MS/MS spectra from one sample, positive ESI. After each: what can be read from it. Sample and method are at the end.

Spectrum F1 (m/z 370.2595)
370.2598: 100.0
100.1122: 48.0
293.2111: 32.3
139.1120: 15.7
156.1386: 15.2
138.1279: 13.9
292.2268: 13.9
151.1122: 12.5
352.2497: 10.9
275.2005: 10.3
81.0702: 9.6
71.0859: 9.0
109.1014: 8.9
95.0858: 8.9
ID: The ion is C20H36NO5+. Estimated probability 0.94. tR 10.9 min.
Fragment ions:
  71.0859 = C5H11+
  81.0702 = C6H9+
  95.0858 = C7H11+
  100.1122 = C6H14N+
  109.1014 = C8H13+
  138.1279 = C9H16N+
  139.1120 = C9H15O+
  151.1122 = C10H15O+
  156.1386 = C9H18NO+
  275.2005 = C18H27O2+ loss of C2H9NO3
  292.2268 = C18H30NO2+ loss of C2H6O3
  293.2111 = C18H29O3+ loss of C2H7NO2
  352.2497 = C20H34NO4+ loss of H2O
  370.2598 = C20H36NO5+ (precursor)

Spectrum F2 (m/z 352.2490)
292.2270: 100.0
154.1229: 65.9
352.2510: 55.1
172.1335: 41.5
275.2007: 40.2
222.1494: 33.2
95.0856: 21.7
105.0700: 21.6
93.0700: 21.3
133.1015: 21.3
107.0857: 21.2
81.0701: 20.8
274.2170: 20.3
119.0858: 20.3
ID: The ion is C20H34NO4+. Estimated probability 0.99. tR 11.0 min.
Fragment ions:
  81.0701 = C6H9+
  93.0700 = C7H9+
  95.0856 = C7H11+
  105.0700 = C8H9+
  107.0857 = C8H11+
  119.0858 = C9H11+
  133.1015 = C10H13+
  154.1229 = C9H16NO+
  172.1335 = C9H18NO2+
  222.1494 = C13H20NO2+
  274.2170 = C18H28NO+ loss of C2H6O3
  275.2007 = C18H27O2+ loss of C2H7NO2
  292.2270 = C18H30NO2+ loss of C2H4O2
  352.2510 = C20H34NO4+ (precursor)

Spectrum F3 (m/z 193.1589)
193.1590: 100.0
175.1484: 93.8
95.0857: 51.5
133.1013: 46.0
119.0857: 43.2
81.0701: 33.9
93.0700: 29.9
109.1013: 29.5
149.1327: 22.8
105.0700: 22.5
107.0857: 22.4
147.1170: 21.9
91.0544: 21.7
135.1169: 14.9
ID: Level 3: related to the [M+H]+ ion of b-Caryophyllene oxide, C=C1CCC2OC2(C)CCC2C1CC2(C)C, with -C2H4 (-28.0313 Da). (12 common, 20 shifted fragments) Likely C13H20O, observed as [M+H]+. The formula is firmer than the structure. tR 11.0 min.
Fragment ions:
  81.0701 = C6H9+
  91.0544 = C7H7+
  93.0700 = C7H9+
  95.0857 = C7H11+ loss of C6H10O
  105.0700 = C8H9+ loss of C5H12O
  107.0857 = C8H11+ loss of C5H10O
  109.1013 = C8H13+ loss of C5H8O
  119.0857 = C9H11+ loss of C4H10O
  133.1013 = C10H13+ loss of C3H8O
  135.1169 = C10H15+ loss of C3H6O
  147.1170 = C11H15+ loss of C2H6O
  149.1327 = C11H17+ loss of C2H4O
  175.1484 = C13H19+ loss of H2O
  193.1590 = C13H21O+ (precursor)

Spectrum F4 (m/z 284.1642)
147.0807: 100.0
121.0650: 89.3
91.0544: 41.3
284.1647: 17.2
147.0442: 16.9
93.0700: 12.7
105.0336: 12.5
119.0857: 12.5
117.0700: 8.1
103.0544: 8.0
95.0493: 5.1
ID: The ion is C18H22NO2+. Estimated probability 0.98. tR 11.0 min.
Fragment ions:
  91.0544 = C7H7+
  93.0700 = C7H9+
  95.0493 = C6H7O+
  103.0544 = C8H7+
  105.0336 = C7H5O+
  117.0700 = C9H9+
  119.0857 = C9H11+
  121.0650 = C8H9O+
  147.0442 = C9H7O2+
  147.0807 = C10H11O+
  284.1647 = C18H22NO2+ (precursor)

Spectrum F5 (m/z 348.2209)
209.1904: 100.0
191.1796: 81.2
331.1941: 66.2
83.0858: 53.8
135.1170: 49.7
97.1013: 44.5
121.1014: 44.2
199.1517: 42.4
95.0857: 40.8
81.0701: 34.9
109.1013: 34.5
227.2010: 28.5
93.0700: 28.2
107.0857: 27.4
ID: The ion is C17H34NO4S+. Estimated probability 0.99. tR 11.0 min.
Fragment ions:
  81.0701 = C6H9+
  83.0858 = C6H11+
  93.0700 = C7H9+
  95.0857 = C7H11+
  97.1013 = C7H13+
  107.0857 = C8H11+
  109.1013 = C8H13+
  121.1014 = C9H13+
  135.1170 = C10H15+
  191.1796 = C14H23+
  199.1517 = C12H23S+
  209.1904 = C14H25O+
  227.2010 = C14H27O2+
  331.1941 = C17H31O4S+ loss of NH3

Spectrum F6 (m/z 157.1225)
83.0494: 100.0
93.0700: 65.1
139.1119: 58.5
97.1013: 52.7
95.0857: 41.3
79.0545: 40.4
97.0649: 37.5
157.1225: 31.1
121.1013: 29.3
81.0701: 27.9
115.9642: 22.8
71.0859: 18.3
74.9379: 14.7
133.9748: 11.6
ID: The ion is C9H17O2+. Estimated probability 1.00. tR 11.1 min.
Fragment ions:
  71.0859 = C5H11+ loss of C4H6O2
  79.0545 = C6H7+ loss of C3H10O2
  81.0701 = C6H9+ loss of C3H8O2
  83.0494 = C5H7O+ loss of C4H10O
  93.0700 = C7H9+ loss of C2H8O2
  95.0857 = C7H11+ loss of C2H6O2
  97.0649 = C6H9O+ loss of C3H8O
  97.1013 = C7H13+ loss of C2H4O2
  121.1013 = C9H13+ loss of 2 H2O
  139.1119 = C9H15O+ loss of H2O
  157.1225 = C9H17O2+ (precursor)

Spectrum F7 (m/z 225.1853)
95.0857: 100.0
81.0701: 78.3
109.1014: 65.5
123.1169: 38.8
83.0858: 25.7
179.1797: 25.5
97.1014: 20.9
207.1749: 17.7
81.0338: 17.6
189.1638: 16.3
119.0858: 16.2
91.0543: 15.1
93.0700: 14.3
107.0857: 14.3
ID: The ion is C14H25O2+. Estimated probability 1.00. tR 11.3 min.
Fragment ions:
  81.0338 = C5H5O+
  81.0701 = C6H9+
  83.0858 = C6H11+
  91.0543 = C7H7+
  93.0700 = C7H9+
  95.0857 = C7H11+
  97.1014 = C7H13+
  107.0857 = C8H11+
  109.1014 = C8H13+
  119.0858 = C9H11+
  123.1169 = C9H15+
  179.1797 = C13H23+ loss of CH2O2
  189.1638 = C14H21+ loss of 2 H2O
  207.1749 = C14H23O+ loss of H2O

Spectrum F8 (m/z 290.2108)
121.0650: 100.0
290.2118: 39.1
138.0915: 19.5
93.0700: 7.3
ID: The ion is C18H28NO2+. Estimated probability 1.00. tR 11.3 min.
Fragment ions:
  93.0700 = C7H9+
  121.0650 = C8H9O+
  138.0915 = C8H12NO+
  290.2118 = C18H28NO2+ (precursor)

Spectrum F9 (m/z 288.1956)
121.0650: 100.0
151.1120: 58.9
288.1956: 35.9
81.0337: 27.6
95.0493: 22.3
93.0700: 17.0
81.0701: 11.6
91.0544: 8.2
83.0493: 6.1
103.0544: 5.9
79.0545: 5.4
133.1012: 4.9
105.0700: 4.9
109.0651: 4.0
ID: The ion is C18H26NO2+. Estimated probability 1.00. tR 11.3 min.
Fragment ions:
  79.0545 = C6H7+
  81.0337 = C5H5O+
  81.0701 = C6H9+
  83.0493 = C5H7O+
  91.0544 = C7H7+
  93.0700 = C7H9+
  95.0493 = C6H7O+
  103.0544 = C8H7+
  105.0700 = C8H9+
  109.0651 = C7H9O+
  121.0650 = C8H9O+
  133.1012 = C10H13+
  151.1120 = C10H15O+
  288.1956 = C18H26NO2+ (precursor)

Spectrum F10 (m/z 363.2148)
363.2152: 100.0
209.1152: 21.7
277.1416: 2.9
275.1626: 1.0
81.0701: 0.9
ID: The ion is C19H32NaO5+. Another ion of the same compound would help confirm this. Estimated probability 0.92. tR 11.3 min.
Fragment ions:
  81.0701 = C6H9+
  209.1152 = C10H18NaO3+
  275.1626 = C15H24NaO3+ loss of C4H8O2
  277.1416 = C14H22NaO4+ loss of C5H10O
  363.2152 = C19H32NaO5+ (precursor)

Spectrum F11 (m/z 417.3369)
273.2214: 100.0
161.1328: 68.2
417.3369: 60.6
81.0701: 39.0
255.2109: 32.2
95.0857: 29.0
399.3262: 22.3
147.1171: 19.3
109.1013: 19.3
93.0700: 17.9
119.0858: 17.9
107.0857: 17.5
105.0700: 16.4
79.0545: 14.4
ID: C27H45O3+; most likely C27H44O3 as [M+H]+. No structure assigned. Estimated probability 0.78. tR 11.4 min.
Fragment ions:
  79.0545 = C6H7+
  81.0701 = C6H9+
  93.0700 = C7H9+
  95.0857 = C7H11+
  105.0700 = C8H9+
  107.0857 = C8H11+
  109.1013 = C8H13+
  119.0858 = C9H11+
  147.1171 = C11H15+
  161.1328 = C12H17+
  255.2109 = C19H27+
  273.2214 = C19H29O+
  399.3262 = C27H43O2+ loss of H2O
  417.3369 = C27H45O3+ (precursor)

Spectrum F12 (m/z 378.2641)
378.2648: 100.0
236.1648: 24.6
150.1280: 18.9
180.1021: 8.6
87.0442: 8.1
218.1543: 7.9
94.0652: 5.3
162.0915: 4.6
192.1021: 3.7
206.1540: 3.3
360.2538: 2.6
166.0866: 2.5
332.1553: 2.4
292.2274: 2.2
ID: The ion is C22H36NO4+. Estimated probability 0.99. tR 11.4 min.
Fragment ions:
  87.0442 = C4H7O2+
  94.0652 = C6H8N+
  150.1280 = C10H16N+
  162.0915 = C10H12NO+
  166.0866 = C9H12NO2+
  180.1021 = C10H14NO2+
  192.1021 = C11H14NO2+
  206.1540 = C13H20NO+
  218.1543 = C14H20NO+
  236.1648 = C14H22NO2+
  292.2274 = C18H30NO2+ loss of C4H6O2
  360.2538 = C22H34NO3+ loss of H2O
  378.2648 = C22H36NO4+ (precursor)

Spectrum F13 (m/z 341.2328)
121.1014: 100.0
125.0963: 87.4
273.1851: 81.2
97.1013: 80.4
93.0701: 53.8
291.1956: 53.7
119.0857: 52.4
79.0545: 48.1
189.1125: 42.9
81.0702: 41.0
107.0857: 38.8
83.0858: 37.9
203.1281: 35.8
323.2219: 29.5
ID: Tentative composition C19H33O5+. Estimated probability 0.50. tR 11.5 min.
Fragment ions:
  79.0545 = C6H7+
  81.0702 = C6H9+
  83.0858 = C6H11+
  93.0701 = C7H9+
  97.1013 = C7H13+
  107.0857 = C8H11+
  119.0857 = C9H11+
  121.1014 = C9H13+
  125.0963 = C8H13O+
  189.1125 = C9H17O4+
  203.1281 = C10H19O4+
  273.1851 = C18H25O2+ loss of CH8O3
  291.1956 = C18H27O3+ loss of CH6O2
  323.2219 = C19H31O4+ loss of H2O

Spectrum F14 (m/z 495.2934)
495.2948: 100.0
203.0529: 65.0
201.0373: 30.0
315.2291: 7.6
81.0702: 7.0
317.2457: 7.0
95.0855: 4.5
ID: C25H44NaO8+; most likely C25H44O8 as [M+Na]+. No structure assigned. Estimated probability 0.98. tR 11.5 min.
Fragment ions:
  81.0702 = C6H9+
  95.0855 = C7H11+
  201.0373 = C6H10NaO6+
  203.0529 = C6H12NaO6+
  315.2291 = C19H32NaO2+
  317.2457 = C19H34NaO2+
  495.2948 = C25H44NaO8+ (precursor)

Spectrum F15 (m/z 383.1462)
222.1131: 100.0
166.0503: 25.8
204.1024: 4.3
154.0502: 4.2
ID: C17H23N2O8+; most likely C17H22N2O8 as [M+H]+. No structure assigned. Estimated probability 0.98. tR 11.6 min.
Fragment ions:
  154.0502 = C7H8NO3+
  166.0503 = C8H8NO3+
  204.1024 = C12H14NO2+
  222.1131 = C12H16NO3+

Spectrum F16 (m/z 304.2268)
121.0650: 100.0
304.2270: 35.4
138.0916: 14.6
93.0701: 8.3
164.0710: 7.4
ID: The ion is C19H30NO2+. Estimated probability 1.00. tR 11.6 min.
Fragment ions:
  93.0701 = C7H9+
  121.0650 = C8H9O+
  138.0916 = C8H12NO+
  164.0710 = C9H10NO2+
  304.2270 = C19H30NO2+ (precursor)

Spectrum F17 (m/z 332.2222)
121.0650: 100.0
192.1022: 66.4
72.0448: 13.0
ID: The ion is C20H30NO3+. Estimated probability 0.95. tR 11.7 min.
Fragment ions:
  72.0448 = C3H6NO+
  121.0650 = C8H9O+
  192.1022 = C11H14NO2+

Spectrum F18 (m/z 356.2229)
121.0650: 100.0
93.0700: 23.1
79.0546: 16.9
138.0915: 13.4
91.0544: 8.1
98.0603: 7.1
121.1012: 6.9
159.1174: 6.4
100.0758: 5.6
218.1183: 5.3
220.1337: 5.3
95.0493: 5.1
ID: The ion is C22H30NO3+. Estimated probability 0.93. tR 11.7 min.
Fragment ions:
  79.0546 = C6H7+
  91.0544 = C7H7+
  93.0700 = C7H9+
  95.0493 = C6H7O+
  98.0603 = C5H8NO+
  100.0758 = C5H10NO+
  121.0650 = C8H9O+
  121.1012 = C9H13+
  138.0915 = C8H12NO+
  159.1174 = C12H15+
  218.1183 = C13H16NO2+
  220.1337 = C13H18NO2+

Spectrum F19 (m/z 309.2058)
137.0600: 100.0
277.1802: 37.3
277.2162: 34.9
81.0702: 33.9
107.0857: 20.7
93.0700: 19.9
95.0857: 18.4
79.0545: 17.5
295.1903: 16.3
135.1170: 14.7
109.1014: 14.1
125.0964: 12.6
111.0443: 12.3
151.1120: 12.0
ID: C18H29O4+; most likely C18H28O4 as [M+H]+. No structure assigned. Estimated probability 0.76. tR 11.7 min.
Fragment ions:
  79.0545 = C6H7+
  81.0702 = C6H9+
  93.0700 = C7H9+
  95.0857 = C7H11+
  107.0857 = C8H11+
  109.1014 = C8H13+
  111.0443 = C6H7O2+
  125.0964 = C8H13O+
  135.1170 = C10H15+
  137.0600 = C8H9O2+
  151.1120 = C10H15O+
  277.1802 = C17H25O3+ loss of CH4O
  295.1903 = C17H27O4+ loss of CH2

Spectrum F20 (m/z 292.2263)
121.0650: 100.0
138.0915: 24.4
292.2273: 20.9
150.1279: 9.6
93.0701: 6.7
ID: [M+H]+ of N-[2-(4-hydroxyphenyl)ethyl]decanamide (C18H29NO2); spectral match. CCCCCCCCCC(=O)NCCc1ccc(O)cc1. tR 11.7 min.
Fragment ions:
  93.0701 = C7H9+
  121.0650 = C8H9O+ (piece *CCc1ccc(O)cc1)
  138.0915 = C8H12NO+ (piece *NCCc1ccc(O)cc1)
  292.2273 = C18H30NO2+ (precursor)

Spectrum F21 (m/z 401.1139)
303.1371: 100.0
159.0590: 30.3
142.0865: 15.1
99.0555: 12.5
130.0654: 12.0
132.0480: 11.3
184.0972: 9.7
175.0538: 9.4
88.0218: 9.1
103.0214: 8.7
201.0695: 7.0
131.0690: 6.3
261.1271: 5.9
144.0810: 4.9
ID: C13H26N2O8PS+; most likely C13H25N2O8PS as [M+H]+. No structure assigned. Estimated probability 0.98. tR 11.8 min.
Fragment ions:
  88.0218 = C3H6NS+
  99.0555 = C4H7N2O+
  103.0214 = C4H7OS+
  130.0654 = C9H8N+
  132.0480 = C5H10NOS+
  142.0865 = C7H12NO2+
  144.0810 = C10H10N+
  159.0590 = C6H11N2OS+
  175.0538 = C6H11N2O2S+
  184.0972 = C9H14NO3+
  201.0695 = C8H13N2O2S+
  261.1271 = C11H21N2O3S+
  303.1371 = C13H23N2O4S+ loss of H3PO4
Chance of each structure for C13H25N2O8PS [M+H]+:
  S-acetylphosphopantotheine, CC(=O)SCCNC(=O)CCNC(=O)C(O)C(C)(C)COP(=O)(O)O, p=53%
  other, p=47%

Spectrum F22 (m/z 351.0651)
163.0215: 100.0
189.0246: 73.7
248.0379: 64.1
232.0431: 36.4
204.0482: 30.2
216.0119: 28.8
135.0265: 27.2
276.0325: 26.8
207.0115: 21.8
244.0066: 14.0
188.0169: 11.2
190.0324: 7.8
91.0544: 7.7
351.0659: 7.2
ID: Tentative composition C15H15N2O6S+. Estimated probability 0.70. tR 11.8 min.
Fragment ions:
  91.0544 = C7H7+
  135.0265 = C8H7S+
  163.0215 = C9H7OS+
  188.0169 = C10H6NOS+
  189.0246 = C10H7NOS+•
  190.0324 = C10H8NOS+
  204.0482 = C11H10NOS+
  207.0115 = C10H7O3S+
  216.0119 = C11H6NO2S+
  232.0431 = C12H10NO2S+
  248.0379 = C12H10NO3S+
  276.0325 = C13H10NO4S+ loss of C2H5NO2
  351.0659 = C15H15N2O6S+ (precursor)

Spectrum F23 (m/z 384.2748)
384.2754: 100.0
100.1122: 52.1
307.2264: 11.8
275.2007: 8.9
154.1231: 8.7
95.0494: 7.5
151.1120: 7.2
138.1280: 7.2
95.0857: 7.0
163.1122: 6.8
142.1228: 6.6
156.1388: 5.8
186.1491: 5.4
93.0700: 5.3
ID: Tentative composition C21H38NO5+. Estimated probability 0.70. tR 11.9 min.
Fragment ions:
  93.0700 = C7H9+
  95.0494 = C6H7O+
  95.0857 = C7H11+
  100.1122 = C6H14N+
  138.1280 = C9H16N+
  142.1228 = C8H16NO+
  151.1120 = C10H15O+
  154.1231 = C9H16NO+
  156.1388 = C9H18NO+
  163.1122 = C11H15O+
  186.1491 = C10H20NO2+
  275.2007 = C18H27O2+
  307.2264 = C19H31O3+ loss of C2H7NO2
  384.2754 = C21H38NO5+ (precursor)

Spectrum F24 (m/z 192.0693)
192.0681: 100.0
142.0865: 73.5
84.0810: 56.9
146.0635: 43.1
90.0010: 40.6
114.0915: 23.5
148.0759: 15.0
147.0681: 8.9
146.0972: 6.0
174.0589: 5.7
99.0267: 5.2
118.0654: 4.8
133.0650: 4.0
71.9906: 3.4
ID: C7H14NO3S+; most likely C7H13NO3S as [M+H]+. No structure assigned. Estimated probability 0.77. tR 11.9 min.
Fragment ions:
  71.9906 = C2H2NS+
  84.0810 = C5H10N+
  90.0010 = C2H4NOS+
  99.0267 = C5H7S+ loss of C2H7NO3
  114.0915 = C6H12NO+ loss of CH2O2S
  142.0865 = C7H12NO2+ loss of H2OS
  146.0635 = C6H12NOS+ loss of CH2O2
  174.0589 = C7H12NO2S+ loss of H2O
  192.0681 = C7H14NO3S+ (precursor)

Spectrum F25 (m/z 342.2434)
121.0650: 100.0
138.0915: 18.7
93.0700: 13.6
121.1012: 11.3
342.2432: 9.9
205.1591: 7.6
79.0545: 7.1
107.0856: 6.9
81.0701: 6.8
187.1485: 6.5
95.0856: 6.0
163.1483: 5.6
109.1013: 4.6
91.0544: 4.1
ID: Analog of FA 16:3 amide of tyramine; mass difference -28.0313, -C2H4. (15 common, 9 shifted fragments) Likely C22H31NO2, observed as [M+H]+. Reads as C2H4 fewer (chain two carbons shorter). tR 11.9 min.
Fragment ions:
  79.0545 = C6H7+
  81.0701 = C6H9+
  91.0544 = C7H7+
  93.0700 = C7H9+
  95.0856 = C7H11+
  107.0856 = C8H11+
  109.1013 = C8H13+
  121.0650 = C8H9O+
  121.1012 = C9H13+
  138.0915 = C8H12NO+
  163.1483 = C12H19+
  187.1485 = C14H19+
  205.1591 = C14H21O+
  342.2432 = C22H32NO2+ (precursor)

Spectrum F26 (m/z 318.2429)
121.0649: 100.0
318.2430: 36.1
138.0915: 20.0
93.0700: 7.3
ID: The ion is C20H32NO2+. Estimated probability 1.00. tR 12.0 min.
Fragment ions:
  93.0700 = C7H9+
  121.0649 = C8H9O+
  138.0915 = C8H12NO+
  318.2430 = C20H32NO2+ (precursor)

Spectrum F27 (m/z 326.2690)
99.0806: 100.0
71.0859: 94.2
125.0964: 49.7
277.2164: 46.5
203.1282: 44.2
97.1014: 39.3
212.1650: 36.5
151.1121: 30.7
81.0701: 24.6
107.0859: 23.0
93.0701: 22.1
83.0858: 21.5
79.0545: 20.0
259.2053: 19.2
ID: The ion is C19H36NO3+. Class: Fatty Acyls. Estimated probability 0.99. tR 12.0 min.
Fragment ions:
  71.0859 = C5H11+
  79.0545 = C6H7+
  81.0701 = C6H9+
  83.0858 = C6H11+
  93.0701 = C7H9+
  97.1014 = C7H13+
  99.0806 = C6H11O+
  107.0859 = C8H11+
  125.0964 = C8H13O+
  151.1121 = C10H15O+
  212.1650 = C12H22NO2+
  259.2053 = C18H27O+ loss of CH9NO2
  277.2164 = C18H29O2+ loss of CH7NO

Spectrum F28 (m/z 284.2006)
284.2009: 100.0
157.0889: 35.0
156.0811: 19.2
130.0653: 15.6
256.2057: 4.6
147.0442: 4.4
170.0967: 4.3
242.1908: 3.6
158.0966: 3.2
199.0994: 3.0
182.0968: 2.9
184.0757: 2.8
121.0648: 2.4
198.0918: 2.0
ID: C19H26NO+; most likely C19H25NO as [M+H]+. No structure assigned. Estimated probability 0.92. tR 12.1 min.
Fragment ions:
  121.0648 = C8H9O+
  130.0653 = C9H8N+
  156.0811 = C11H10N+
  157.0889 = C11H11N+•
  158.0966 = C11H12N+
  170.0967 = C12H12N+
  182.0968 = C13H12N+
  184.0757 = C12H10NO+
  198.0918 = C13H12NO+ loss of C6H14
  242.1908 = C17H24N+ loss of C2H2O
  256.2057 = C18H26N+ loss of CO
  284.2009 = C19H26NO+ (precursor)

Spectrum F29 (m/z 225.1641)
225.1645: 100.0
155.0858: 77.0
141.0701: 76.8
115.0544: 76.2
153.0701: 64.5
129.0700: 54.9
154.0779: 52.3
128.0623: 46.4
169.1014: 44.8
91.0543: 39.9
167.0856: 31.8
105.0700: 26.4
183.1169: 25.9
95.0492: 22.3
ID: The ion is C17H21+. Estimated probability 1.00. tR 12.1 min.
Fragment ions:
  91.0543 = C7H7+
  105.0700 = C8H9+
  115.0544 = C9H7+
  128.0623 = C10H8+•
  129.0700 = C10H9+ loss of C7H12
  141.0701 = C11H9+ loss of C6H12
  153.0701 = C12H9+ loss of C5H12
  154.0779 = C12H10+•
  155.0858 = C12H11+ loss of C5H10
  167.0856 = C13H11+ loss of C4H10
  169.1014 = C13H13+ loss of C4H8
  183.1169 = C14H15+ loss of C3H6
  225.1645 = C17H21+ (precursor)

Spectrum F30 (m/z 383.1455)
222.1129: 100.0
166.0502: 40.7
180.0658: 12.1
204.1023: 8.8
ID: C17H23N2O8+; most likely C17H22N2O8 as [M+H]+. No structure assigned. Class: Carboxylic acids and derivatives. Estimated probability 0.98. tR 12.2 min.
Fragment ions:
  166.0502 = C8H8NO3+
  180.0658 = C9H10NO3+
  204.1023 = C12H14NO2+
  222.1129 = C12H16NO3+

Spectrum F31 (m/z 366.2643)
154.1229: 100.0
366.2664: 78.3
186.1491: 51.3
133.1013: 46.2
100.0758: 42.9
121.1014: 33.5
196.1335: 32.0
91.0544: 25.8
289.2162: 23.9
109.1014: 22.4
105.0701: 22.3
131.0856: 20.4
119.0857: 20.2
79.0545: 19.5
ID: The ion is C21H36NO4+. Estimated probability 0.98. tR 12.2 min.
Fragment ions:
  79.0545 = C6H7+
  91.0544 = C7H7+
  100.0758 = C5H10NO+
  105.0701 = C8H9+
  109.1014 = C8H13+
  119.0857 = C9H11+
  121.1014 = C9H13+
  131.0856 = C10H11+
  133.1013 = C10H13+
  154.1229 = C9H16NO+
  186.1491 = C10H20NO2+
  196.1335 = C11H18NO2+
  289.2162 = C19H29O2+ loss of C2H7NO2
  366.2664 = C21H36NO4+ (precursor)

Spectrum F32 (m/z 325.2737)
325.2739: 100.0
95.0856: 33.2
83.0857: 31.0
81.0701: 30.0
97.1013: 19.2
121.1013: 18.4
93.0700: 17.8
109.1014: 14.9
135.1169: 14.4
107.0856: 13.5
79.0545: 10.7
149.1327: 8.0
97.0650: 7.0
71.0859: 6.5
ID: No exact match. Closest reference: MG 16:1 ([M+H-H2O]+ 311.2581), shifted by +14.0157 (+CH2). (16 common, 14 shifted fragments) That gives C20H37O3+. Probably one more CH2 (methylated form or homolog); the site is not known. Treat the relationship as a lead only. tR 12.2 min.
Fragment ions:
  71.0859 = C5H11+
  79.0545 = C6H7+
  81.0701 = C6H9+
  83.0857 = C6H11+
  93.0700 = C7H9+
  95.0856 = C7H11+
  97.0650 = C6H9O+
  97.1013 = C7H13+
  107.0856 = C8H11+
  109.1014 = C8H13+
  121.1013 = C9H13+
  135.1169 = C10H15+
  149.1327 = C11H17+
  325.2739 = C20H37O3+ (precursor)

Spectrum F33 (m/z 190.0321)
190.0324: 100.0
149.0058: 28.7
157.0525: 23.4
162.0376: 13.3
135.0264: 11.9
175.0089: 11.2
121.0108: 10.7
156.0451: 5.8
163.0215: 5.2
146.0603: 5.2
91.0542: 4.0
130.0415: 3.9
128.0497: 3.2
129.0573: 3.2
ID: The ion is C10H8NOS+. Estimated probability 0.99. tR 12.2 min.
Fragment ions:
  91.0542 = C7H7+ loss of C3HNOS
  121.0108 = C7H5S+ loss of C3H3NO
  128.0497 = C9H6N+ loss of CH2OS
  129.0573 = C9H7N+•
  130.0415 = C9H6O+•
  135.0264 = C8H7S+ loss of C2HNO
  146.0603 = C9H8NO+ loss of CS
  149.0058 = C8H5OS+ loss of C2H3N
  156.0451 = C10H6NO+ loss of H2S
  157.0525 = C10H7NO+•
  162.0376 = C9H8NS+ loss of CO
  163.0215 = C9H7OS+ loss of HCN
  175.0089 = C9H5NOS+•
  190.0324 = C10H8NOS+ (precursor)

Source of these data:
Sample origin: Solanum lycopersicum
Acquired on: Q Exactive
Preparation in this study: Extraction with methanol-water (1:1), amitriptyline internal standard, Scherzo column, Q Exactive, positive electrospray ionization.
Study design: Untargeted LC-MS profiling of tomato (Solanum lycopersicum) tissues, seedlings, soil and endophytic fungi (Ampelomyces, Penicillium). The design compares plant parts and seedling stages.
Extract: methanol-water (1:1)
Method: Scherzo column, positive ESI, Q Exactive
Material: Endocarp
Data set: Tomato Endophyte Positive Mode
